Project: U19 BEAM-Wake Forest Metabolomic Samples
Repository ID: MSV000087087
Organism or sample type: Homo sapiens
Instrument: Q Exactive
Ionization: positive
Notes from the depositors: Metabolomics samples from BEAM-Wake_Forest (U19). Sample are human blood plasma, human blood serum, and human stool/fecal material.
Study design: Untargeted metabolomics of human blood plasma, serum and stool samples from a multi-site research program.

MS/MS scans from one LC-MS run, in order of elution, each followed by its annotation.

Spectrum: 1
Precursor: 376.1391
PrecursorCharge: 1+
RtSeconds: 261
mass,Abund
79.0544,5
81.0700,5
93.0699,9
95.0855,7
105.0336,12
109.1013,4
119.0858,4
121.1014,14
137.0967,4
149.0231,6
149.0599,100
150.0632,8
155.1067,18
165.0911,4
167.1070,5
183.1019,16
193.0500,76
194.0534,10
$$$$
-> Composition C19H22NO7+; not identified further. Likely class: Benzene and substituted derivatives. Estimated probability 1.00.
Peak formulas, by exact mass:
- 193.0500 C10H9O4+
- 183.1019 C10H15O3+
- 167.1070 C10H15O2+
- 155.1067 C9H15O2+
- 149.0599 C9H9O2+
- 149.0231 C8H5O3+
- 137.0967 C9H13O+
- 121.1014 C9H13+
- 109.1013 C8H13+
- 105.0336 C7H5O+
- 95.0855 C7H11+
- 93.0699 C7H9+
- 81.0700 C6H9+
- 79.0544 C6H7+

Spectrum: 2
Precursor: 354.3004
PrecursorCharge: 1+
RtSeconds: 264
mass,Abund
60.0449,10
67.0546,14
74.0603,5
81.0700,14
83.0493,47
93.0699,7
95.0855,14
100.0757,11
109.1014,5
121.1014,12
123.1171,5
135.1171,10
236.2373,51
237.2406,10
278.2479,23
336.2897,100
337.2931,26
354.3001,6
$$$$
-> Likely formula C21H39NO3 ([M+H]+, ion C21H40NO3+). Estimated probability 0.87.
Peak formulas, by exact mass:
- 354.3001 C21H40NO3+ (precursor)
- 336.2897 C21H38NO2+ (loss of H2O)
- 278.2479 C18H32NO+ (loss of C3H8O2)
- 236.2373 C16H30N+
- 135.1171 C10H15+
- 123.1171 C9H15+
- 121.1014 C9H13+
- 109.1014 C8H13+
- 100.0757 C5H10NO+
- 95.0855 C7H11+
- 93.0699 C7H9+
- 83.0493 C5H7O+
- 81.0700 C6H9+
- 74.0603 C3H8NO+
- 67.0546 C5H7+
- 60.0449 C2H6NO+

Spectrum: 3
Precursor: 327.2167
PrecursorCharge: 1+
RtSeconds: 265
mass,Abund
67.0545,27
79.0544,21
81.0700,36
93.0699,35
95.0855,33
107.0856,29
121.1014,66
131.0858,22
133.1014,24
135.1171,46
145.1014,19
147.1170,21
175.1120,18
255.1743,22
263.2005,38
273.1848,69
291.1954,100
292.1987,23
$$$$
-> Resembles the [M+H-H2O]+ spectrum of FA 18:2;O3 (m/z 311.2217); the precursor differs by +O. That gives C18H31O5+. Probably an extra oxygen (hydroxylated or oxidized form); the site is not known. The formula is firmer than the structure.
Peak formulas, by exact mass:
- 291.1954 C18H27O3+ (loss of 2 H2O)
- 273.1848 C18H25O2+ (loss of 3 H2O)
- 255.1743 C18H23O+ (loss of H8O4)
- 175.1120 C12H15O+
- 147.1170 C11H15+
- 145.1014 C11H13+
- 135.1171 C10H15+
- 133.1014 C10H13+
- 131.0858 C10H11+
- 121.1014 C9H13+
- 107.0856 C8H11+
- 95.0855 C7H11+
- 93.0699 C7H9+
- 81.0700 C6H9+
- 79.0544 C6H7+
- 67.0545 C5H7+

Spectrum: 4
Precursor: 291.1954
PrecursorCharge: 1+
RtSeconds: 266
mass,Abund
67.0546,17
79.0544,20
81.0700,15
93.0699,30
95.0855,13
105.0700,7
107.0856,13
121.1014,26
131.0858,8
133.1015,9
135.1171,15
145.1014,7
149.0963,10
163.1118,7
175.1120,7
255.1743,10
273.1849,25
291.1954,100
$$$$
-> Composition C18H27O3+; not identified further. Estimated probability 1.00. Co-elutes with 3, which gives this ion as a fragment: possibly formed in the source.
Peak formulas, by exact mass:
- 291.1954 C18H27O3+ (precursor)
- 273.1849 C18H25O2+ (loss of H2O)
- 255.1743 C18H23O+ (loss of 2 H2O)
- 175.1120 C12H15O+
- 163.1118 C11H15O+
- 149.0963 C10H13O+
- 145.1014 C11H13+
- 135.1171 C10H15+
- 133.1015 C10H13+
- 131.0858 C10H11+
- 121.1014 C9H13+
- 107.0856 C8H11+
- 105.0700 C8H9+
- 95.0855 C7H11+
- 93.0699 C7H9+
- 81.0700 C6H9+
- 79.0544 C6H7+
- 67.0546 C5H7+

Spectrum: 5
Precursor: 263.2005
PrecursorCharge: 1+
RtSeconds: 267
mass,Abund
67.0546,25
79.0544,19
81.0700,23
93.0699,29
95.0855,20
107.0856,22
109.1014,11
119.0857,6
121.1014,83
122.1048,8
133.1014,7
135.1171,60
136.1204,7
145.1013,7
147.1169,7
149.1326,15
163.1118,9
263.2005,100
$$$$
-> Composition C17H27O2+; not identified further. Estimated probability 1.00. Possibly an in-source product of 3.
Peak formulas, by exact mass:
- 263.2005 C17H27O2+ (precursor)
- 163.1118 C11H15O+
- 149.1326 C11H17+
- 147.1169 C11H15+
- 145.1013 C11H13+
- 135.1171 C10H15+
- 133.1014 C10H13+
- 121.1014 C9H13+
- 119.0857 C9H11+
- 109.1014 C8H13+
- 107.0856 C8H11+
- 95.0855 C7H11+
- 93.0699 C7H9+
- 81.0700 C6H9+
- 79.0544 C6H7+
- 67.0546 C5H7+

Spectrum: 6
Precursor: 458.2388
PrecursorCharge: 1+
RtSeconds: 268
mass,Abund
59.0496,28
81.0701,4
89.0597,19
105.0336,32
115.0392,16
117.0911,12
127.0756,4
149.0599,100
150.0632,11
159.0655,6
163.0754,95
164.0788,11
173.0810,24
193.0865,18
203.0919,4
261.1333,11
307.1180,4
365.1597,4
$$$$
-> Likely formula C22H32O9 ([M+NH4]+, ion C22H36NO9+). Likely class: Benzene and substituted derivatives. Estimated probability 0.95.
Peak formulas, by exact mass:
- 261.1333 C12H21O6+
- 203.0919 C9H15O5+
- 193.0865 C11H13O3+
- 173.0810 C8H13O4+
- 163.0754 C10H11O2+
- 159.0655 C7H11O4+
- 149.0599 C9H9O2+
- 127.0756 C7H11O2+
- 117.0911 C6H13O2+
- 115.0392 C5H7O3+
- 105.0336 C7H5O+
- 89.0597 C4H9O2+
- 81.0701 C6H9+
- 59.0496 C3H7O+

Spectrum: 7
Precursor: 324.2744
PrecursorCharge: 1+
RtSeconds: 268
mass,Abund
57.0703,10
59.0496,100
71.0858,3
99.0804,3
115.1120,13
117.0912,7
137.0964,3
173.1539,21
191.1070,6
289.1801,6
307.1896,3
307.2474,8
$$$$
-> Likely formula C16H34O5 ([M+NH4]+, ion C16H38NO5+). Likely class: Organooxygen compounds. Estimated probability 0.97.
Possible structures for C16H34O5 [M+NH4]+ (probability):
- 3-[3-[3-(3-butoxypropoxy)propoxy]propoxy]propan-1-ol, CCCCOCCCOCCCOCCCOCCCO 30%
- CCCCOCC(C)OCC(C)OCC(C)OCC(C)O 20%
- 2-[2-[2-(2-butoxypropoxy)propoxy]propoxy]propan-1-ol, CCCCOC(C)COC(C)COC(C)COC(C)CO 3%
- other 47%
Peak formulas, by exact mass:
- 307.2474 C16H35O5+ (loss of NH3)
- 173.1539 C10H21O2+
- 117.0912 C6H13O2+
- 115.1120 C7H15O+
- 59.0496 C3H7O+
- 57.0703 C4H9+

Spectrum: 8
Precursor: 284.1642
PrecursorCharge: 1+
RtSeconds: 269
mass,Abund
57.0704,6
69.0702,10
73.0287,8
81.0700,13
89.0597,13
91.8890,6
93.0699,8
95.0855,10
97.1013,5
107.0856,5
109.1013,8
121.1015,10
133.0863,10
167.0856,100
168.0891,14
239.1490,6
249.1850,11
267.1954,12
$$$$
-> Composition C18H22NO2+; not identified further. Estimated probability 0.99.
Possible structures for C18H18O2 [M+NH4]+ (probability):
- benzhydryl 3-methylbut-2-enoate, CC(C)=CC(=O)OC(c1ccccc1)c1ccccc1 9%
- CC=C(C)C(=O)OC(c1ccccc1)c1ccccc1 (in silico) 3%
- other 88%
Peak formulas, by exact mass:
- 167.0856 C13H11+
- 121.1015 C9H13+
- 109.1013 C8H13+
- 107.0856 C8H11+
- 97.1013 C7H13+
- 95.0855 C7H11+
- 93.0699 C7H9+
- 81.0700 C6H9+
- 73.0287 C3H5O2+
- 69.0702 C5H9+
- 57.0704 C4H9+

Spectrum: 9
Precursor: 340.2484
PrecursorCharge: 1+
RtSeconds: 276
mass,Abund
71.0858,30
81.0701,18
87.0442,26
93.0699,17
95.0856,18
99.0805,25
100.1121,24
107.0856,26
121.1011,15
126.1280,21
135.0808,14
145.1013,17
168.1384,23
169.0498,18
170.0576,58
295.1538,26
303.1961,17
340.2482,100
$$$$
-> Composition C19H34NO4+; not identified further. Estimated probability 1.00.
Peak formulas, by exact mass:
- 340.2482 C19H34NO4+ (precursor)
- 170.0576 C8H10O4+•
- 169.0498 C8H9O4+
- 168.1384 C10H18NO+
- 145.1013 C11H13+
- 135.0808 C9H11O+
- 126.1280 C8H16N+
- 121.1011 C9H13+
- 107.0856 C8H11+
- 100.1121 C6H14N+
- 99.0805 C6H11O+
- 95.0856 C7H11+
- 93.0699 C7H9+
- 87.0442 C4H7O2+
- 81.0701 C6H9+
- 71.0858 C5H11+

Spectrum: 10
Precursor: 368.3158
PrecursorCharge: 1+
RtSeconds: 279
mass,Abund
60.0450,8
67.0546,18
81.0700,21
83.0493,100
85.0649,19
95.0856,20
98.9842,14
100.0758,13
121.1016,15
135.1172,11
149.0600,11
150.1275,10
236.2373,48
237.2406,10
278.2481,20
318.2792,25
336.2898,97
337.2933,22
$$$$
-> Likely formula C22H41NO3 ([M+H]+, ion C22H42NO3+). Estimated probability 0.94.
Peak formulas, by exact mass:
- 336.2898 C21H38NO2+ (loss of CH4O)
- 318.2792 C21H36NO+ (loss of CH6O2)
- 278.2481 C18H32NO+ (loss of C4H10O2)
- 236.2373 C16H30N+
- 150.1275 C10H16N+
- 149.0600 C9H9O2+
- 135.1172 C10H15+
- 121.1016 C9H13+
- 100.0758 C5H10NO+
- 95.0856 C7H11+
- 85.0649 C5H9O+
- 83.0493 C5H7O+
- 81.0700 C6H9+
- 67.0546 C5H7+
- 60.0450 C2H6NO+

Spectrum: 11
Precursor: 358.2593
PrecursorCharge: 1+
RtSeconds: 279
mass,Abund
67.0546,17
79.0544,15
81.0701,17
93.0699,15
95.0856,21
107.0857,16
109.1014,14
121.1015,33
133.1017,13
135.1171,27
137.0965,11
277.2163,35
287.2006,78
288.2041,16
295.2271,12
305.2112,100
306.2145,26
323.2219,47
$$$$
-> Likely formula C19H32O5 ([M+NH4]+, ion C19H36NO5+). Estimated probability 0.97.
Peak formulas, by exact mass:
- 323.2219 C19H31O4+ (loss of H2O + NH3)
- 305.2112 C19H29O3+ (loss of 2 H2O + NH3)
- 295.2271 C18H31O3+ (loss of CH5NO2)
- 287.2006 C19H27O2+ (loss of H9NO3)
- 277.2163 C18H29O2+ (loss of CH7NO3)
- 137.0965 C9H13O+
- 135.1171 C10H15+
- 133.1017 C10H13+
- 121.1015 C9H13+
- 109.1014 C8H13+
- 107.0857 C8H11+
- 95.0856 C7H11+
- 93.0699 C7H9+
- 81.0701 C6H9+
- 79.0544 C6H7+
- 67.0546 C5H7+

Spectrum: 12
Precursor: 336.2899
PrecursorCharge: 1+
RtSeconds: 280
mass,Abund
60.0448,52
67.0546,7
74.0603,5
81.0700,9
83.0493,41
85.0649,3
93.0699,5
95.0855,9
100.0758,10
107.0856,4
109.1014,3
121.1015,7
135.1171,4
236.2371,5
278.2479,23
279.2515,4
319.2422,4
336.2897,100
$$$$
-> Composition C21H38NO2+; not identified further. Estimated probability 0.99. Co-elutes with 10, which gives this ion as a fragment: possibly formed in the source.
Peak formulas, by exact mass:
- 336.2897 C21H38NO2+ (precursor)
- 278.2479 C18H32NO+ (loss of C3H6O)
- 236.2371 C16H30N+
- 135.1171 C10H15+
- 121.1015 C9H13+
- 109.1014 C8H13+
- 107.0856 C8H11+
- 100.0758 C5H10NO+
- 95.0855 C7H11+
- 93.0699 C7H9+
- 85.0649 C5H9O+
- 83.0493 C5H7O+
- 81.0700 C6H9+
- 74.0603 C3H8NO+
- 67.0546 C5H7+
- 60.0448 C2H6NO+
